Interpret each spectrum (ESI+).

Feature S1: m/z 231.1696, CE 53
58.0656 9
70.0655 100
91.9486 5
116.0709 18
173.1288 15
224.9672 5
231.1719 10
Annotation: Ion formula C11H23N2O3+; adduct and structure open. Estimated probability 0.98. Elutes at 14.1 min.
Assigned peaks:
- m/z 231.1719 precursor
- m/z 173.1288 C8H17N2O2+ (C3H6O lost)
- m/z 116.0709 C5H10NO2+ (C6H13NO lost)
- m/z 70.0655 C4H8N+ (C7H15NO3 lost)
- m/z 58.0656 C3H8N+ (C8H15NO3 lost)

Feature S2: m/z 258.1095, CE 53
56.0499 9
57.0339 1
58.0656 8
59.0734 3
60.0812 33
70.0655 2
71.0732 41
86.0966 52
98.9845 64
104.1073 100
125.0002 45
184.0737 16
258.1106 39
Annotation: [M]+ of Glycero-3-phosphocholine (C8H21NO6P); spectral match. C[N+](C)(C)CCOP(=O)(O)OCC(O)CO. Belongs to Lipids and lipid-like molecules > Glycerophospholipids. Elutes at 14.1 min.
Assigned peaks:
- m/z 258.1106 precursor
- m/z 184.0737 C5H15NO4P+ (C3H6O2 lost)
- m/z 125.0002 C2H6O4P+ (C6H15NO2 lost)
- m/z 104.1073 C5H14NO+ (C3H7O5P lost)
- m/z 98.9845 H4O4P+ (C8H17NO2 lost)
- m/z 86.0966 C5H12N+ (C3H9O6P lost)
- m/z 70.0655 C4H8N+ (C4H13O6P lost)
- m/z 60.0812 C3H10N+ (C5H11O6P lost)
- m/z 58.0656 C3H8N+
- m/z 57.0339 C3H5O+
- m/z 56.0499 C3H6N+

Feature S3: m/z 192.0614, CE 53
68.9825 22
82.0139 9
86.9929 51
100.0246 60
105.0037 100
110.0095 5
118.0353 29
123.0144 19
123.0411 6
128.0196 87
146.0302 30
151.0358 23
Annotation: No confident match or formula. Elutes at 14.3 min.

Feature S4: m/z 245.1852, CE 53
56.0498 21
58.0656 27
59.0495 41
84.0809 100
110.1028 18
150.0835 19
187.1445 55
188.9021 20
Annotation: Ion formula C12H25N2O3+; adduct and structure open. Class: Carboxylic acids and derivatives. Estimated probability 0.98. Elutes at 14.4 min.
Assigned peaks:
- m/z 187.1445 C9H19N2O2+ (C3H6O lost)
- m/z 84.0809 C5H10N+ (C7H15NO3 lost)
- m/z 59.0495 C3H7O+ (C9H18N2O2 lost)
- m/z 58.0656 C3H8N+ (C9H17NO3 lost)
- m/z 56.0498 C3H6N+ (C9H19NO3 lost)

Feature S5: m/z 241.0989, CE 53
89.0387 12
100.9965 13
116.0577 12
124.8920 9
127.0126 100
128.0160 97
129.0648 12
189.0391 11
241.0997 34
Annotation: Unknown. Elutes at 14.5 min.

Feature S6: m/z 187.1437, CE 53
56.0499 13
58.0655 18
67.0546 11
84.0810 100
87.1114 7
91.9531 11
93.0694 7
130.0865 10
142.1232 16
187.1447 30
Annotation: Ion formula C9H19N2O2+; adduct and structure open. Estimated probability 1.00. Elutes at 14.5 min.
Assigned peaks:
- m/z 187.1447 precursor
- m/z 142.1232 C8H16NO+ (CH3NO lost)
- m/z 130.0865 C6H12NO2+ (C3H7N lost)
- m/z 93.0694 C7H9+ (C2H10N2O2 lost)
- m/z 84.0810 C5H10N+ (C4H9NO2 lost)
- m/z 67.0546 C5H7+ (C4H12N2O2 lost)
- m/z 58.0655 C3H8N+ (C6H11NO2 lost)
- m/z 56.0499 C3H6N+ (C6H13NO2 lost)

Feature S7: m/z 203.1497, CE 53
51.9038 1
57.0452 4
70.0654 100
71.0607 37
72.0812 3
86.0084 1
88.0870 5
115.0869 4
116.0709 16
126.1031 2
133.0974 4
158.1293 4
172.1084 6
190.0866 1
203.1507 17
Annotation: Level 2: Symmetric dimethylarginine | C8H18N4O2 | [M+H]+ | CN=C(NC)NCCCC(N)C(=O)O Could also be N,N-dimethylarginine (CN(C)C(=N)NCCCC(N)C(=O)O). Elutes at 14.6 min.
Assigned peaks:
- m/z 203.1507 precursor
- m/z 172.1084 C7H14N3O2+ (CH5N lost)
- m/z 158.1293 C7H16N3O+ (CH3NO lost)
- m/z 133.0974 C5H13N2O2+ (C3H6N2 lost)
- m/z 126.1031 C6H12N3+ (C2H7NO2 lost)
- m/z 116.0709 C5H10NO2+ (C3H9N3 lost)
- m/z 115.0869 C5H11N2O+ (C3H8N2O lost)
- m/z 88.0870 C3H10N3+ (C5H9NO2 lost)
- m/z 72.0812 C4H10N+ (C4H9N3O2 lost)
- m/z 71.0607 C3H7N2+ (C5H12N2O2 lost)
- m/z 70.0654 C4H8N+ (C4H11N3O2 lost)
- m/z 57.0452 C2H5N2+ (C6H14N2O2 lost)

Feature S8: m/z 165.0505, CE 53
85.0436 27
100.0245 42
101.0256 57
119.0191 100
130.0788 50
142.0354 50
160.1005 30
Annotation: No annotation. Elutes at 14.6 min.

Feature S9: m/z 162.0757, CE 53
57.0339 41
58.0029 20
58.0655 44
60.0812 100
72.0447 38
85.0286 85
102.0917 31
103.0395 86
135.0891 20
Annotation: Ion formula C6H12NO4+; adduct and structure open. Estimated probability 1.00. Elutes at 14.7 min.
Assigned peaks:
- m/z 103.0395 C4H7O3+ (C2H5NO lost)
- m/z 85.0286 C4H5O2+ (C2H7NO2 lost)
- m/z 72.0447 C3H6NO+ (C3H6O3 lost)
- m/z 60.0812 C3H10N+ (C3H2O4 lost)
- m/z 58.0655 C3H8N+ (C3H4O4 lost)
- m/z 57.0339 C3H5O+ (C3H7NO3 lost)
Candidates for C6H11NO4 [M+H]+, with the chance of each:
- 3-aminoadipic acid, NC(CCC(=O)O)CC(=O)O (5%)
- Aminoadipate, NC(CCCC(=O)O)C(=O)O (4%)
- 6-amino-4-hydroxy-6-oxohexanoic acid, NC(=O)CC(O)CCC(=O)O (4%)
- not listed (87%)

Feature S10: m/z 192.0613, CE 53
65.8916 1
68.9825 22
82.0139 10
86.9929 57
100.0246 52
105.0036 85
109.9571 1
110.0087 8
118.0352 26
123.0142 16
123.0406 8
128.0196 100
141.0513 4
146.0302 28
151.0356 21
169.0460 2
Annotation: Unknown. Elutes at 14.7 min.

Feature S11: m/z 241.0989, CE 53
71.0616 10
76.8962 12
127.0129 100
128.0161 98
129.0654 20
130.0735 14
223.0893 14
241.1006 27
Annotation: Unassigned. Elutes at 14.9 min.

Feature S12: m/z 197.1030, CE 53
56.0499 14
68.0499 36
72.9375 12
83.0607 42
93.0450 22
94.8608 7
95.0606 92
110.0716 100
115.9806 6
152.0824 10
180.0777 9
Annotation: C8H13N4O2+; most likely C8H12N4O2 as [M+H]+. No structure assigned. Class: Carboxylic acids and derivatives. Estimated probability 0.90. Elutes at 15.1 min.
Assigned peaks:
- m/z 180.0777 C8H10N3O2+ (NH3 lost)
- m/z 152.0824 C7H10N3O+ (CH3NO lost)
- m/z 110.0716 C5H8N3+ (C3H5NO2 lost)
- m/z 95.0606 C5H7N2+ (C3H6N2O2 lost)
- m/z 93.0450 C5H5N2+ (C3H8N2O2 lost)
- m/z 83.0607 C4H7N2+ (C4H6N2O2 lost)
- m/z 68.0499 C4H6N+ (C4H7N3O2 lost)
- m/z 56.0499 C3H6N+ (C5H7N3O2 lost)
Candidates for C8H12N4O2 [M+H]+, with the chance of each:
- 2-acetamido-3-(1H-imidazol-5-yl)propanamide, CC(=O)NC(Cc1cnc[nH]1)C(N)=O (43%)
- N-acetyl-2-amino-3-(1H-imidazol-5-yl)propanamide, CC(=O)NC(=O)C(N)Cc1cnc[nH]1 (32%)
- not listed (25%)

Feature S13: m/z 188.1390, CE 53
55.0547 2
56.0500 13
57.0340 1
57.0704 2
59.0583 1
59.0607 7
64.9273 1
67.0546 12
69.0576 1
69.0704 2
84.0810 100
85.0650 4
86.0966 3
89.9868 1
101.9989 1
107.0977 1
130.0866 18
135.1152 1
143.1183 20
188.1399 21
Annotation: NIL, C8H17N3O2, [M+H]+, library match (level 2). SMILES CC(N)=NCCCCC(N)C(=O)O. Elutes at 15.2 min.
Assigned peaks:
- m/z 188.1399 precursor
- m/z 143.1183 C7H15N2O+ (CH3NO lost)
- m/z 130.0866 C6H12NO2+ (C2H6N2 lost)
- m/z 86.0966 C5H12N+ (C3H6N2O2 lost)
- m/z 85.0650 C5H9O+ (C3H9N3O lost)
- m/z 84.0810 C5H10N+ (C3H8N2O2 lost)
- m/z 69.0704 C5H9+ (C3H9N3O2 lost)
- m/z 67.0546 C5H7+ (C3H11N3O2 lost)
- m/z 59.0607 C2H7N2+ (C6H11NO2 lost)
- m/z 57.0704 C4H9+ (C4H9N3O2 lost)
- m/z 56.0500 C3H6N+ (C5H12N2O2 lost)
- m/z 55.0547 C4H7+ (C4H11N3O2 lost)

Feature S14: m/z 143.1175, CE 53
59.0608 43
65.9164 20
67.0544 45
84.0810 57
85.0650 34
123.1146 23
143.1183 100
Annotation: Ion formula C7H15N2O+; adduct and structure open. Possibly formed in the source. Estimated probability 1.00. Elutes at 15.3 min.
Assigned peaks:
- m/z 143.1183 precursor
- m/z 85.0650 C5H9O+ (C2H6N2 lost)
- m/z 84.0810 C5H10N+ (C2H5NO lost)
- m/z 67.0544 C5H7+ (C2H8N2O lost)
- m/z 59.0608 C2H7N2+ (C5H8O lost)

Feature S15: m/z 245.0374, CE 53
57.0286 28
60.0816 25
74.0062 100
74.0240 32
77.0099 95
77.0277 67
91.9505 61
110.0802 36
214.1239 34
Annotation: Unknown. Elutes at 15.4 min.

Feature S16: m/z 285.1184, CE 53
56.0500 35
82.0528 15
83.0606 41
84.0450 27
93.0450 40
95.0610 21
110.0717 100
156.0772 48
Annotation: C11H17N4O5+; most likely C11H16N4O5 as [M+H]+. No structure assigned. Estimated probability 0.96. Elutes at 15.4 min.
Assigned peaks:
- m/z 156.0772 C6H10N3O2+ (C5H7NO3 lost)
- m/z 110.0717 C5H8N3+ (C6H9NO5 lost)
- m/z 95.0610 C5H7N2+ (C6H10N2O5 lost)
- m/z 93.0450 C5H5N2+ (C6H12N2O5 lost)
- m/z 84.0450 C4H6NO+
- m/z 83.0606 C4H7N2+
- m/z 56.0500 C3H6N+
Candidates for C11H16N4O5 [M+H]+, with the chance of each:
- Glutamylhistidine, NC(CCC(=O)O)C(=O)NC(Cc1c[nH]cn1)C(=O)O (22%)
- not listed (78%)

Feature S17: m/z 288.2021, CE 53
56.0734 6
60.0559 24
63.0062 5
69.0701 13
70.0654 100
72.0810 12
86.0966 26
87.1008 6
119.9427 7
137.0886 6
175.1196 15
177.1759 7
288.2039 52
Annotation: C12H26N5O3+; most likely C12H25N5O3 as [M+H]+. No structure assigned. Class: Carboxylic acids and derivatives. Estimated probability 0.96. Elutes at 15.6 min.
Assigned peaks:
- m/z 288.2039 precursor
- m/z 175.1196 C6H15N4O2+ (C6H11NO lost)
- m/z 86.0966 C5H12N+
- m/z 72.0810 C4H10N+
- m/z 70.0654 C4H8N+
- m/z 69.0701 C5H9+

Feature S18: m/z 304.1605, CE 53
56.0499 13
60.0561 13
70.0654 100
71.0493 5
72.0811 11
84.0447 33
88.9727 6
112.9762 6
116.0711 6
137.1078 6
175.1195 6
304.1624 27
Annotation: C11H22N5O5+; most likely C11H21N5O5 as [M+H]+. No structure assigned. Class: Carboxylic acids and derivatives. Estimated probability 0.93. Elutes at 15.6 min.
Assigned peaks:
- m/z 304.1624 precursor
- m/z 175.1195 C6H15N4O2+ (C5H7NO3 lost)
- m/z 137.1078 C8H13N2+ (C3H9N3O5 lost)
- m/z 116.0711 C5H10NO2+ (C6H12N4O3 lost)
- m/z 84.0447 C4H6NO+
- m/z 72.0811 C4H10N+
- m/z 71.0493 C4H7O+
- m/z 70.0654 C4H8N+
- m/z 56.0499 C3H6N+

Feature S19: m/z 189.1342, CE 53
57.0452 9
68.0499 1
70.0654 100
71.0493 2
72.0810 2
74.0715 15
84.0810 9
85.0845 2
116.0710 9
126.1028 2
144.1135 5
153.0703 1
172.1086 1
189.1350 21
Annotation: C7H17N4O2+; most likely C7H16N4O2 as [M+H]+. No structure assigned. Class: Carboxylic acids and derivatives. Estimated probability 1.00. Elutes at 15.7 min.
Assigned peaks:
- m/z 189.1350 precursor
- m/z 144.1135 C6H14N3O+ (CH3NO lost)
- m/z 116.0710 C5H10NO2+ (C2H7N3 lost)
- m/z 84.0810 C5H10N+ (C2H7N3O2 lost)
- m/z 70.0654 C4H8N+ (C3H9N3O2 lost)
- m/z 57.0452 C2H5N2+ (C5H12N2O2 lost)
Candidates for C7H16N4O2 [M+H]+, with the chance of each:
- N(5)-methyl-arginine, CN(CCCC(N)C(=O)O)C(=N)N (11%)
- not listed (89%)

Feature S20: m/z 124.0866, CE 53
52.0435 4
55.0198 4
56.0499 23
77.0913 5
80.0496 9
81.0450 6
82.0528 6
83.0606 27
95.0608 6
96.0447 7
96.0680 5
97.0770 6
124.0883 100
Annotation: Ion formula C6H10N3+; adduct and structure open. Possibly formed in the source. Estimated probability 1.00. Elutes at 15.8 min.
Assigned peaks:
- m/z 124.0883 precursor
- m/z 97.0770 C5H9N2+ (HCN lost)
- m/z 95.0608 C5H7N2+ (CH3N lost)
- m/z 83.0606 C4H7N2+ (C2H3N lost)
- m/z 81.0450 C4H5N2+ (C2H5N lost)
- m/z 80.0496 C5H6N+ (CH4N2 lost)
- m/z 56.0499 C3H6N+ (C3H4N2 lost)

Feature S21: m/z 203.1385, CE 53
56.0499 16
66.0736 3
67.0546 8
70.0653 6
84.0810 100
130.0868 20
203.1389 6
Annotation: Ion formula C9H19N2O3+; adduct and structure open. Class: Carboxylic acids and derivatives. Estimated probability 1.00. Elutes at 15.8 min.
Assigned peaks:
- m/z 203.1389 precursor
- m/z 130.0868 C6H12NO2+ (C3H7NO lost)
- m/z 84.0810 C5H10N+ (C4H9NO3 lost)
- m/z 70.0653 C4H8N+ (C5H11NO3 lost)
- m/z 67.0546 C5H7+ (C4H12N2O3 lost)
- m/z 56.0499 C3H6N+ (C6H13NO3 lost)

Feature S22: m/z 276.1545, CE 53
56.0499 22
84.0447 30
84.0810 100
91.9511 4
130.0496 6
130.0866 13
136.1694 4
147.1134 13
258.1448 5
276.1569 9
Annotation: C11H22N3O5+; most likely C11H21N3O5 as [M+H]+. No structure assigned. Class: Carboxylic acids and derivatives. Estimated probability 0.99. Elutes at 15.9 min.
Assigned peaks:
- m/z 276.1569 precursor
- m/z 258.1448 C11H20N3O4+ (H2O lost)
- m/z 147.1134 C6H15N2O2+ (C5H7NO3 lost)
- m/z 130.0866 C6H12NO2+ (C5H10N2O3 lost)
- m/z 130.0496 C5H8NO3+ (C6H14N2O2 lost)
- m/z 84.0810 C5H10N+ (C6H12N2O5 lost)
- m/z 84.0447 C4H6NO+ (C7H16N2O4 lost)
- m/z 56.0499 C3H6N+
Candidates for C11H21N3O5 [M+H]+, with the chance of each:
- gamma-Glutamyllysine, NCCCCC(NC(=O)CCC(N)C(=O)O)C(=O)O (22%)
- lysylglutamic acid, NCCCCC(N)C(=O)NC(CCC(=O)O)C(=O)O (10%)
- H-Glu-Lys-OH, NCCCCC(NC(=O)C(N)CCC(=O)O)C(=O)O (4%)
- NC(CCCCNC(=O)CCC(N)C(=O)O)C(=O)O (4%)
- not listed (60%)

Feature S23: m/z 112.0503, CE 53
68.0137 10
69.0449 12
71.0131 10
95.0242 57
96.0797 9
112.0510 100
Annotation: C4H6N3O+; most likely C4H5N3O as [M+H]+. No structure assigned. Estimated probability 0.94. Elutes at 15.9 min.
Assigned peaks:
- m/z 112.0510 precursor
- m/z 95.0242 C4H3N2O+ (NH3 lost)
- m/z 69.0449 C3H5N2+ (HNCO lost)
- m/z 68.0137 C3H2NO+ (CH4N2 lost)
Candidates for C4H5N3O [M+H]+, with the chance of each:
- Cytosine, N=c1ccnc(O)[nH]1 (34%)
- not listed (66%)

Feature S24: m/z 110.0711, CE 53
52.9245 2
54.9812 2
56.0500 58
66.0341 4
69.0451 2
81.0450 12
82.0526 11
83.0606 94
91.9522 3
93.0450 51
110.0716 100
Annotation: Ion formula C5H8N3+; adduct and structure open. Possibly formed in the source. Estimated probability 1.00. Elutes at 16.0 min.
Assigned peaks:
- m/z 110.0716 precursor
- m/z 93.0450 C5H5N2+ (NH3 lost)
- m/z 83.0606 C4H7N2+ (HCN lost)
- m/z 81.0450 C4H5N2+ (CH3N lost)
- m/z 56.0500 C3H6N+ (C2H2N2 lost)

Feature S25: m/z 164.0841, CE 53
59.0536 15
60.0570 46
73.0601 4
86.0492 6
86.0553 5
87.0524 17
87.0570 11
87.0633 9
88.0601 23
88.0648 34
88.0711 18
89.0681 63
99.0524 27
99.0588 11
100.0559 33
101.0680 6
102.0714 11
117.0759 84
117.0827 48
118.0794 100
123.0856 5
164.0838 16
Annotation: No annotation. Elutes at 16.1 min.

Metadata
Organism or sample type: Rattus norvegicus
Mass spectrometer: Thermo Q Exactive Orbitrap
Time: 3 weeks treatment
Treatment: vehicle (saline)
Health: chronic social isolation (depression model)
Material: serum
Sample: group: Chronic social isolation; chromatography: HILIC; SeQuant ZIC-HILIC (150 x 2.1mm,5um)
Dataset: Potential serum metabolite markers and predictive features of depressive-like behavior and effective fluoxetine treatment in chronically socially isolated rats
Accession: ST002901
